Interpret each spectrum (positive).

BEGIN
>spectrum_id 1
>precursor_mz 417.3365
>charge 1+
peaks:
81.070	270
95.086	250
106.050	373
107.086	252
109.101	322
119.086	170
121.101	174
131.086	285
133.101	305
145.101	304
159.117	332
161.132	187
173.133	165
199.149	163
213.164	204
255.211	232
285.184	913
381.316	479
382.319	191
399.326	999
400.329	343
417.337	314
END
The ion is C27H45O3+. Class: Steroids and steroid derivatives. Elutes at 235 s.
Peak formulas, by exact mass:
81.070: C6H9+
95.086: C7H11+
107.086: C8H11+
109.101: C8H13+
119.086: C9H11+
121.101: C9H13+
131.086: C10H11+
133.101: C10H13+
145.101: C11H13+
159.117: C12H15+
161.132: C12H17+
173.133: C13H17+
199.149: C15H19+
213.164: C16H21+
255.211: C19H27+
381.316: C27H41O+ loss of 2 H2O
399.326: C27H43O2+ loss of H2O
417.337: C27H45O3+ (precursor)

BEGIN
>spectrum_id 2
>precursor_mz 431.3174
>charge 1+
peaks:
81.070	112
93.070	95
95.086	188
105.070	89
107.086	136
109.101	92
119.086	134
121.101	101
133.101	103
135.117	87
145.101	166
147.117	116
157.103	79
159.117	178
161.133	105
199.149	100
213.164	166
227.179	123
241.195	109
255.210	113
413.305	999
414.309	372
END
The ion is C27H43O4+. Class: Steroids and steroid derivatives. Elutes at 234 s.
Peak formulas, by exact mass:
81.070: C6H9+
93.070: C7H9+
95.086: C7H11+
105.070: C8H9+
107.086: C8H11+
109.101: C8H13+
119.086: C9H11+
121.101: C9H13+
133.101: C10H13+
135.117: C10H15+
145.101: C11H13+
147.117: C11H15+
159.117: C12H15+
161.133: C12H17+
199.149: C15H19+
213.164: C16H21+
227.179: C17H23+
241.195: C18H25+
255.210: C19H27+
413.305: C27H41O3+ loss of H2O

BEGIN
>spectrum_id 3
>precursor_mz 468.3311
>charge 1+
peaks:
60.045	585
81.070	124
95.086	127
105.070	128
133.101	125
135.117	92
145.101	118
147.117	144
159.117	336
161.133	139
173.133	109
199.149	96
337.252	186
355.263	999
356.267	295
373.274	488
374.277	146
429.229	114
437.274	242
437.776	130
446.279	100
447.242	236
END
The ion is C26H46NO6+. Class: Steroids and steroid derivatives. Elutes at 249 s.
Peak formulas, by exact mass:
81.070: C6H9+
95.086: C7H11+
105.070: C8H9+
133.101: C10H13+
135.117: C10H15+
145.101: C11H13+
147.117: C11H15+
159.117: C12H15+
161.133: C12H17+
173.133: C13H17+
199.149: C15H19+
337.252: C24H33O+
355.263: C24H35O2+
373.274: C24H37O3+ loss of C2H9NO3

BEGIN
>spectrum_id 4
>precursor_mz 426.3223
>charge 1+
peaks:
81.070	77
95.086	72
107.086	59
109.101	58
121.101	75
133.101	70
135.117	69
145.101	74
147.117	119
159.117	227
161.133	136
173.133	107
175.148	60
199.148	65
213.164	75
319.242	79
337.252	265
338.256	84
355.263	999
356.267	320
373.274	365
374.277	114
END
cholic acid, CC(CCC(=O)O)C1CCC2C3C(O)CC4CC(O)CCC4(C)C3CC(O)C12C or a close isomer (C24H40O5, [M+NH4]+). Class: Steroids and steroid derivatives. Elutes at 238 s.
Ranked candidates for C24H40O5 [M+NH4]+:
cholic acid, CC(CCC(=O)O)C1CCC2C3C(O)CC4CC(O)CCC4(C)C3CC(O)C12C (0.45)
Muricholic acid, CC(CCC(=O)O)C1CCC2C3C(O)C(O)C4CC(O)CCC4(C)C3CCC12C (0.10)
CC(CCC(=O)O)C1C(O)CC2C3C(O)CC4CCCCC4(C)C3CC(O)C21C (0.07)
CC(CCC(=O)O)C1CC(O)C2C3CCC4CC(O)CCC4(C)C3C(O)CC12C (0.05)
1,3,12-Trihydroxycholan-24-oic acid, CC(CCC(=O)O)C1CCC2C3CCC4CC(O)CC(O)C4(C)C3CC(O)C12C (0.04)
something else (0.29)
Peak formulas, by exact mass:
81.070: C6H9+
95.086: C7H11+
107.086: C8H11+
109.101: C8H13+
121.101: C9H13+
133.101: C10H13+
135.117: C10H15+
145.101: C11H13+
147.117: C11H15+
159.117: C12H15+
161.133: C12H17+
173.133: C13H17+
175.148: C13H19+
199.148: C15H19+
213.164: C16H21+
337.252: C24H33O+ loss of H11NO4
355.263: C24H35O2+ loss of H9NO3
373.274: C24H37O3+ loss of 2 H2O + NH3

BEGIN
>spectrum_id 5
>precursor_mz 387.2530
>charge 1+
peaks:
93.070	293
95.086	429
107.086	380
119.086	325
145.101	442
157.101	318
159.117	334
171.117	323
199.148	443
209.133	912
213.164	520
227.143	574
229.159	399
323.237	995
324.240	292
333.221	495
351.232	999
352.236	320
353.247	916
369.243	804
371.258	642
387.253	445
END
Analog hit: 3-alpha-7-beta-12-keto | CC(CCC(=O)O)C1CCC2C3C(O)CC4CC(O)CCC4(C)C3CC(=O)C12C | [M+H-2H2O]+ | delta +15.9949 | +O. Ion formula C24H35O4+. The formula is firmer than the structure. Elutes at 233 s.
Peak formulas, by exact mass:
95.086: C7H11+
107.086: C8H11+
119.086: C9H11+
145.101: C11H13+
157.101: C12H13+
159.117: C12H15+
171.117: C13H15+
199.148: C15H19+
209.133: C16H17+
213.164: C16H21+
227.143: C16H19O+
229.159: C16H21O+
323.237: C23H31O+ loss of CH2O2 + H2O
333.221: C24H29O+ loss of 3 H2O
351.232: C24H31O2+ loss of 2 H2O
369.243: C24H33O3+ loss of H2O
387.253: C24H35O4+ (precursor)

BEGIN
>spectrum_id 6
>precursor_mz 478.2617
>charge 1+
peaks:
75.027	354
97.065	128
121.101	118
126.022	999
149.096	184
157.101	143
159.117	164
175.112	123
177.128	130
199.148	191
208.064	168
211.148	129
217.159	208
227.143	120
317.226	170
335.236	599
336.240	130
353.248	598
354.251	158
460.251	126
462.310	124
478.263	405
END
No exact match. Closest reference: taurohyocholic acid, CC(CCC(=O)NCCS(=O)(=O)O)C1CCC2C3C(O)C(O)C4CC(O)CCC4(C)C3CCC12C ([M+H-2H2O]+ 480.2778), shifted by -2.0157 (-H2). Ion formula C26H40NO5S+. The formula is firmer than the structure. Elutes at 253 s.
Peak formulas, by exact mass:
121.101: C9H13+
126.022: C2H8NO3S+
157.101: C12H13+
159.117: C12H15+
175.112: C12H15O+
177.128: C12H17O+
199.148: C15H19+
208.064: C7H14NO4S+
211.148: C16H19+
227.143: C16H19O+
317.226: C24H29+
335.236: C24H31O+
353.248: C24H33O2+
460.251: C26H38NO4S+ loss of H2O
478.263: C26H40NO5S+ (precursor)

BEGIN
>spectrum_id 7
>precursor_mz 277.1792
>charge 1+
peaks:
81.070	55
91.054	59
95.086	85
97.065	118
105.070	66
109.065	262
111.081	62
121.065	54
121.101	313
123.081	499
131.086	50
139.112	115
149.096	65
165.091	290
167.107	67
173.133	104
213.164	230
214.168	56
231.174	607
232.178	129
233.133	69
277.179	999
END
The ion is C17H25O3+. Elutes at 243 s.
Peak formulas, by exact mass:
81.070: C6H9+
91.054: C7H7+
95.086: C7H11+
97.065: C6H9O+
105.070: C8H9+
109.065: C7H9O+
111.081: C7H11O+
121.065: C8H9O+
121.101: C9H13+
123.081: C8H11O+
131.086: C10H11+
139.112: C9H15O+
149.096: C10H13O+
165.091: C10H13O2+
167.107: C10H15O2+
173.133: C13H17+
213.164: C16H21+ loss of CH2O2 + H2O
231.174: C16H23O+ loss of CH2O2
277.179: C17H25O3+ (precursor)

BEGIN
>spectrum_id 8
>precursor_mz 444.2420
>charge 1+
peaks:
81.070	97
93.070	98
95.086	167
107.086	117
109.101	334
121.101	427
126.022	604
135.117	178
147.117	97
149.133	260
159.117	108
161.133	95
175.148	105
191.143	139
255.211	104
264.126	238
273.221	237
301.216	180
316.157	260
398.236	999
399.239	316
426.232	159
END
C22H38NO6S+; most likely C22H37NO6S as [M+H]+. No structure assigned. Class: Prenol lipids. Elutes at 234 s.
Peak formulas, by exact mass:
81.070: C6H9+
93.070: C7H9+
95.086: C7H11+
107.086: C8H11+
109.101: C8H13+
121.101: C9H13+
126.022: C2H8NO3S+
135.117: C10H15+
147.117: C11H15+
149.133: C11H17+
159.117: C12H15+
161.133: C12H17+
175.148: C13H19+
191.143: C13H19O+
255.211: C19H27+
264.126: C11H22NO4S+
273.221: C19H29O+
301.216: C20H29O2+
316.157: C15H26NO4S+
398.236: C21H36NO4S+ loss of CH2O2
426.232: C22H36NO5S+ loss of H2O

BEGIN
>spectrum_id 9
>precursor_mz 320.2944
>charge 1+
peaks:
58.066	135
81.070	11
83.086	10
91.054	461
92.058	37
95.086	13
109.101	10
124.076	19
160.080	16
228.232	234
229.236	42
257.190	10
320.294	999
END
C21H38NO+; most likely C21H38NO as [M]+. No structure assigned. Class: Benzene and substituted derivatives. Elutes at 233 s.
Ranked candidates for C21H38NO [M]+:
benzyl-(12-hydroxydodecyl)-dimethylazanium, C[N+](C)(CCCCCCCCCCCCO)Cc1ccccc1 (0.49)
benzyl-(11-hydroxydodecyl)-dimethylazanium, CC(O)CCCCCCCCCC[N+](C)(C)Cc1ccccc1 (0.08)
benzyl-(2-hydroxydodecyl)-dimethylazanium, CCCCCCCCCCC(O)C[N+](C)(C)Cc1ccccc1 (0.05)
something else (0.38)
Peak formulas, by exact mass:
58.066: C3H8N+
91.054: C7H7+
124.076: C7H10NO+
228.232: C14H30NO+ loss of C7H8
320.294: C21H38NO+ (precursor)

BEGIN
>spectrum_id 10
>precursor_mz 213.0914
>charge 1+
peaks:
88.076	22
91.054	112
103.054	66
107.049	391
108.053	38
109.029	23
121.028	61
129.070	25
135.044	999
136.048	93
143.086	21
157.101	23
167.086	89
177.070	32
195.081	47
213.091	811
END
The ion is C14H13O2+. Class: Stilbenes. Elutes at 247 s.
Peak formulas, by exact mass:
91.054: C7H7+
103.054: C8H7+
107.049: C7H7O+
121.028: C7H5O2+ loss of C7H8
135.044: C8H7O2+ loss of C6H6
167.086: C13H11+ loss of CH2O2
195.081: C14H11O+ loss of H2O
213.091: C14H13O2+ (precursor)

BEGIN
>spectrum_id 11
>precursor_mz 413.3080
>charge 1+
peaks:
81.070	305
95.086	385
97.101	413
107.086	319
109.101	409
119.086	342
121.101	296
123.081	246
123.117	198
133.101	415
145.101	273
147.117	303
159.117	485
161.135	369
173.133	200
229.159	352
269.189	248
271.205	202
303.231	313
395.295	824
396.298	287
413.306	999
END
The ion is C27H41O3+. Class: Steroids and steroid derivatives. Elutes at 260 s.
Peak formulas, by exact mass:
81.070: C6H9+
95.086: C7H11+
97.101: C7H13+
107.086: C8H11+
109.101: C8H13+
119.086: C9H11+
121.101: C9H13+
123.081: C8H11O+
123.117: C9H15+
133.101: C10H13+
145.101: C11H13+
147.117: C11H15+
159.117: C12H15+
173.133: C13H17+
229.159: C16H21O+
269.189: C19H25O+
271.205: C19H27O+
303.231: C20H31O2+
395.295: C27H39O2+ loss of H2O
413.306: C27H41O3+ (precursor)

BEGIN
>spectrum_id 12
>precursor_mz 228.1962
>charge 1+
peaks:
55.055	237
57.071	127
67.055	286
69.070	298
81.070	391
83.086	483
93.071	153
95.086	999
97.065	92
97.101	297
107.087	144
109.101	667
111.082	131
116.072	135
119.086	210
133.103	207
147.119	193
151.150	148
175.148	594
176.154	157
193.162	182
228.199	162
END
The ion is C13H26NO2+. Class: Fatty Acyls. Elutes at 252 s.
Peak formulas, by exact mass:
55.055: C4H7+
57.071: C4H9+
67.055: C5H7+
69.070: C5H9+
81.070: C6H9+
83.086: C6H11+
93.071: C7H9+
95.086: C7H11+
97.065: C6H9O+
97.101: C7H13+
109.101: C8H13+
119.086: C9H11+
175.148: C13H19+ loss of 2 H2O + NH3

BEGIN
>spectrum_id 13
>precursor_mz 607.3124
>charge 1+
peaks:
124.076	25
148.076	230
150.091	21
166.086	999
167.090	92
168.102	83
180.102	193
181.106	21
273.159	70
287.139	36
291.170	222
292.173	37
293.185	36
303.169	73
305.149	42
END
The ion is C33H43N4O7+. Class: Tetrapyrroles and derivatives. Elutes at 234 s.
Peak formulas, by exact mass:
148.076: C9H10NO+
166.086: C9H12NO2+
168.102: C9H14NO2+
180.102: C10H14NO2+
273.159: C16H21N2O2+
291.170: C16H23N2O3+
303.169: C17H23N2O3+
305.149: C16H21N2O4+

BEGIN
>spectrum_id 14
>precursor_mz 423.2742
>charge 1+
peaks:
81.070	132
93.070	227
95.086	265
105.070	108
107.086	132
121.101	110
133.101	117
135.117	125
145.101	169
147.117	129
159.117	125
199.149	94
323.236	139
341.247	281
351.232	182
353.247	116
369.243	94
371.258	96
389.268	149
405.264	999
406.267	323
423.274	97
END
C24H39O6+; most likely C24H38O6 as [M+H]+. No structure assigned. Elutes at 258 s.
Peak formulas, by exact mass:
81.070: C6H9+
93.070: C7H9+
95.086: C7H11+
105.070: C8H9+
107.086: C8H11+
121.101: C9H13+
133.101: C10H13+
135.117: C10H15+
145.101: C11H13+
147.117: C11H15+
159.117: C12H15+
199.149: C15H19+
323.236: C23H31O+
341.247: C23H33O2+ loss of CH6O4
351.232: C24H31O2+ loss of H8O4
369.243: C24H33O3+ loss of 3 H2O
405.264: C24H37O5+ loss of H2O
423.274: C24H39O6+ (precursor)

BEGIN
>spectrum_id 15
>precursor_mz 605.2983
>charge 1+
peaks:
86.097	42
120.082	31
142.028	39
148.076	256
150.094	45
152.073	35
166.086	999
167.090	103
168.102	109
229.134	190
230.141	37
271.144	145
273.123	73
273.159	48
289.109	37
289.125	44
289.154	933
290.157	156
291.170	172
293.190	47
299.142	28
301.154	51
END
The ion is C33H41N4O7+. Class: Tetrapyrroles and derivatives. Elutes at 253 s.
Peak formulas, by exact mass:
86.097: C5H12N+
148.076: C9H10NO+
166.086: C9H12NO2+
168.102: C9H14NO2+
229.134: C14H17N2O+
271.144: C16H19N2O2+
273.123: C15H17N2O3+
273.159: C16H21N2O2+
289.154: C16H21N2O3+
291.170: C16H23N2O3+
293.190: C21H25O+
301.154: C17H21N2O3+

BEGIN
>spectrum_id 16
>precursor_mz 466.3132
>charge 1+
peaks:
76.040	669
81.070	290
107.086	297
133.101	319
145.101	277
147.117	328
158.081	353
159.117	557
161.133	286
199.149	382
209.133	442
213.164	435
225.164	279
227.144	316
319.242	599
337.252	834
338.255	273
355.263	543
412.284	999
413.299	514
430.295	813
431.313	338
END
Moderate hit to glycocholic acid, CC(CCC(=O)NCC(=O)O)C1CCC2C3C(O)CC4CC(O)CCC4(C)C3CC(O)C12C; C26H43NO6 as [M+H]+. The formula is firmer than the structure. Class: Steroids and steroid derivatives. Elutes at 235 s.
Peak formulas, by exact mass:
76.040: C2H6NO2+
81.070: C6H9+
107.086: C8H11+
133.101: C10H13+
145.101: C11H13+
147.117: C11H15+
158.081: C7H12NO3+
159.117: C12H15+
161.133: C12H17+
199.149: C15H19+
209.133: C16H17+
213.164: C16H21+
225.164: C17H21+
227.144: C16H19O+
319.242: C24H31+
337.252: C24H33O+
355.263: C24H35O2+
412.284: C26H38NO3+ loss of 3 H2O
430.295: C26H40NO4+ loss of 2 H2O

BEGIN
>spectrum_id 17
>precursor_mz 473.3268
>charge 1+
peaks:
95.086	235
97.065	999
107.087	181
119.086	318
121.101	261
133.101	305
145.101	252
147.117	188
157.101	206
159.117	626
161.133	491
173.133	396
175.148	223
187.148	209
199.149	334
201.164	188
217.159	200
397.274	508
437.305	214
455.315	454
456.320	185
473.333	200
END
The ion is C29H45O5+. Elutes at 255 s.
Peak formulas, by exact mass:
95.086: C7H11+
97.065: C6H9O+
119.086: C9H11+
121.101: C9H13+
133.101: C10H13+
145.101: C11H13+
147.117: C11H15+
157.101: C12H13+
159.117: C12H15+
161.133: C12H17+
173.133: C13H17+
175.148: C13H19+
187.148: C14H19+
199.149: C15H19+
201.164: C15H21+
217.159: C15H21O+
397.274: C26H37O3+ loss of C3H8O2
437.305: C29H41O3+ loss of 2 H2O
455.315: C29H43O4+ loss of H2O

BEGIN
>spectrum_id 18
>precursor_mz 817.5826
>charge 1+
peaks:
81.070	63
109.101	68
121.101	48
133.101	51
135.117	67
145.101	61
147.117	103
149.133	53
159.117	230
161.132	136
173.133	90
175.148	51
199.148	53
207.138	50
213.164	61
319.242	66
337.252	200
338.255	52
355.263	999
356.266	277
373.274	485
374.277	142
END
The ion is C48H81O10+. Class: Steroids and steroid derivatives. Elutes at 241 s.
Ranked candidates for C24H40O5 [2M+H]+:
Muricholic acid, CC(CCC(=O)O)C1CCC2C3C(O)C(O)C4CC(O)CCC4(C)C3CCC12C (0.30)
something else (0.70)
Peak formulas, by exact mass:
81.070: C6H9+
109.101: C8H13+
121.101: C9H13+
133.101: C10H13+
135.117: C10H15+
145.101: C11H13+
147.117: C11H15+
149.133: C11H17+
159.117: C12H15+
161.132: C12H17+
173.133: C13H17+
175.148: C13H19+
199.148: C15H19+
207.138: C13H19O2+
213.164: C16H21+
319.242: C24H31+
337.252: C24H33O+
355.263: C24H35O2+
373.274: C24H37O3+

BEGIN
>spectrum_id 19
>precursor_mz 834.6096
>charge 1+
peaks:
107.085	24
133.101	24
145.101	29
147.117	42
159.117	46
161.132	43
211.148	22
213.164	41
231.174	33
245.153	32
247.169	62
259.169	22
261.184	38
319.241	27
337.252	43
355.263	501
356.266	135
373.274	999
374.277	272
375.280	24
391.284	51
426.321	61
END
The ion is C48H84NO10+. Elutes at 259 s.
Peak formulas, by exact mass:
147.117: C11H15+
159.117: C12H15+
161.132: C12H17+
213.164: C16H21+
247.169: C16H23O2+
337.252: C24H33O+
355.263: C24H35O2+
373.274: C24H37O3+
391.284: C24H39O4+
426.321: C24H44NO5+

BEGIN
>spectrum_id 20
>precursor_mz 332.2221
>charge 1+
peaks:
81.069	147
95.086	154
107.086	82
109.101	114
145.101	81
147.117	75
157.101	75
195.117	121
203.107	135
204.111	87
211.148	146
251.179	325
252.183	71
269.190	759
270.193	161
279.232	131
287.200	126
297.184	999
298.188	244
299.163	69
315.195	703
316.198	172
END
C20H30NO3+; most likely C20H26O3 as [M+NH4]+. No structure assigned. Elutes at 242 s.
Peak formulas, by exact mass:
81.069: C6H9+
95.086: C7H11+
107.086: C8H11+
109.101: C8H13+
145.101: C11H13+
147.117: C11H15+
157.101: C12H13+
203.107: C13H15O2+
211.148: C16H19+
251.179: C19H23+ loss of CH7NO3
269.190: C19H25O+ loss of CH5NO2
287.200: C19H27O2+ loss of CH3NO
297.184: C20H25O2+ loss of H2O + NH3
315.195: C20H27O3+ loss of NH3

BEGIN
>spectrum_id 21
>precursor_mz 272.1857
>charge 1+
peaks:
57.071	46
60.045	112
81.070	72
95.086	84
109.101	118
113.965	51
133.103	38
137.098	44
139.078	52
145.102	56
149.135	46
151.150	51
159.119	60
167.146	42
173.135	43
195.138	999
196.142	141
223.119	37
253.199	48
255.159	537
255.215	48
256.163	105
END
C14H26NO4+; most likely C14H22O4 as [M+NH4]+. No structure assigned. Elutes at 256 s.
Ranked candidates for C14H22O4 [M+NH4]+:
CCC1(C(C)C)OC(=O)C(=C(C)OC(C)=O)C1C (0.16)
CC(C)(C)CC(C)(C)C1=CC(=O)OC1CC(=O)O (0.06)
CCC1(CC)OC(=O)C(=C(C)OC(C)=O)C1(C)C (0.05)
something else (0.73)
Peak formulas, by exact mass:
57.071: C4H9+
81.070: C6H9+
95.086: C7H11+
109.101: C8H13+
145.102: C11H13+
195.138: C12H19O2+ loss of C2H7NO2
255.159: C14H23O4+ loss of NH3

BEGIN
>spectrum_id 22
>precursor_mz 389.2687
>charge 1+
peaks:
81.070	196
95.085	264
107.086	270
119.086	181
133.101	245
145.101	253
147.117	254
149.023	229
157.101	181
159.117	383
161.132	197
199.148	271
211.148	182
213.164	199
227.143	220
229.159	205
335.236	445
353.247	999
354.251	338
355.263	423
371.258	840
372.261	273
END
The ion is C24H37O4+. Class: Steroids and steroid derivatives. May be an in-source fragment. Elutes at 244 s.
Peak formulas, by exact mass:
81.070: C6H9+
95.085: C7H11+
107.086: C8H11+
119.086: C9H11+
133.101: C10H13+
145.101: C11H13+
147.117: C11H15+
149.023: C8H5O3+
157.101: C12H13+
159.117: C12H15+
161.132: C12H17+
199.148: C15H19+
211.148: C16H19+
213.164: C16H21+
227.143: C16H19O+
229.159: C16H21O+
335.236: C24H31O+ loss of 3 H2O
353.247: C24H33O2+ loss of 2 H2O
371.258: C24H35O3+ loss of H2O

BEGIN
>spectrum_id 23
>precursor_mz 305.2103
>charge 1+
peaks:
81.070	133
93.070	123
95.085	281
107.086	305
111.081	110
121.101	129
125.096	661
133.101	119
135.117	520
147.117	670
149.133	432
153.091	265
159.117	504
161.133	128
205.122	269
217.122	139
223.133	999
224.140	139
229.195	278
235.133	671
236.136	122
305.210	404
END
The ion is C19H29O3+. Elutes at 263 s.
Peak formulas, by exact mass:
81.070: C6H9+
93.070: C7H9+
95.085: C7H11+
107.086: C8H11+
111.081: C7H11O+
121.101: C9H13+
125.096: C8H13O+
133.101: C10H13+
135.117: C10H15+
147.117: C11H15+
149.133: C11H17+
153.091: C9H13O2+
159.117: C12H15+
161.133: C12H17+
205.122: C13H17O2+
217.122: C14H17O2+ loss of C5H12O
223.133: C13H19O3+ loss of C6H10
229.195: C17H25+ loss of C2H4O3
235.133: C14H19O3+ loss of C5H10
305.210: C19H29O3+ (precursor)

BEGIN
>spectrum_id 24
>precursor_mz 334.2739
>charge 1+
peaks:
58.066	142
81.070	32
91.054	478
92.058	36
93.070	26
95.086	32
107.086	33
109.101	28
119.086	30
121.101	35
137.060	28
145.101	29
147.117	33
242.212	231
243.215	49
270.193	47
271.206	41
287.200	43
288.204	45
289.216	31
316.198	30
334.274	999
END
C21H36NO2+; most likely C21H36NO2 as [M]+. No structure assigned. Class: Benzene and substituted derivatives. Elutes at 233 s.
Ranked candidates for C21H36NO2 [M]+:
C[N+](C)(CCCCCCCCCCCC(=O)O)Cc1ccccc1 (in silico) (0.22)
something else (0.78)
Peak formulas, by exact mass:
58.066: C3H8N+
81.070: C6H9+
91.054: C7H7+
93.070: C7H9+
95.086: C7H11+
107.086: C8H11+
109.101: C8H13+
119.086: C9H11+
121.101: C9H13+
137.060: C8H9O2+
145.101: C11H13+
147.117: C11H15+
242.212: C14H28NO2+ loss of C7H8
271.206: C19H27O+ loss of C2H9NO
289.216: C19H29O2+ loss of C2H7N
334.274: C21H36NO2+ (precursor)

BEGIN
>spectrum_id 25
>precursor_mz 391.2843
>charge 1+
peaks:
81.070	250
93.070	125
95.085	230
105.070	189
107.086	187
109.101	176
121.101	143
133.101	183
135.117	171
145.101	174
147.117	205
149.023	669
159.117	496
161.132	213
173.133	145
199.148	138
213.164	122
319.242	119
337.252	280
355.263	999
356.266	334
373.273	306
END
The ion is C24H39O4+. Class: Steroids and steroid derivatives. Elutes at 254 s.
Peak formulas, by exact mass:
81.070: C6H9+
93.070: C7H9+
95.085: C7H11+
105.070: C8H9+
107.086: C8H11+
109.101: C8H13+
121.101: C9H13+
133.101: C10H13+
135.117: C10H15+
145.101: C11H13+
147.117: C11H15+
149.023: C8H5O3+
159.117: C12H15+
161.132: C12H17+
173.133: C13H17+
199.148: C15H19+
213.164: C16H21+
319.242: C24H31+ loss of H8O4
337.252: C24H33O+ loss of 3 H2O
355.263: C24H35O2+ loss of 2 H2O
373.273: C24H37O3+ loss of H2O

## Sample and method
Sample origin: Mus musculus
Mass spectrometer: Q-Exactive
Preparation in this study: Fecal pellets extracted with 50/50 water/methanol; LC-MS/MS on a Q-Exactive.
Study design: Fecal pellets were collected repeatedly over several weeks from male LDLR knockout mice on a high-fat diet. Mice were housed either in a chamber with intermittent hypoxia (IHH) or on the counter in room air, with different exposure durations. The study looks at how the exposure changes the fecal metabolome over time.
Latitude and longitude as deposited: 32.84 N, 117.26 W
Extract: 50/50 water/methanol
Genotype: LDLR knockout
Time: collection 11
Cage: 3
Setting: On counter
Medium: high-fat diet
Material: feces
Treatment: room air control
Dose: 8 weeks
Dataset: Mouse Fecal Metabolites
Tags: Mouse, Fecal, Feces
Accession: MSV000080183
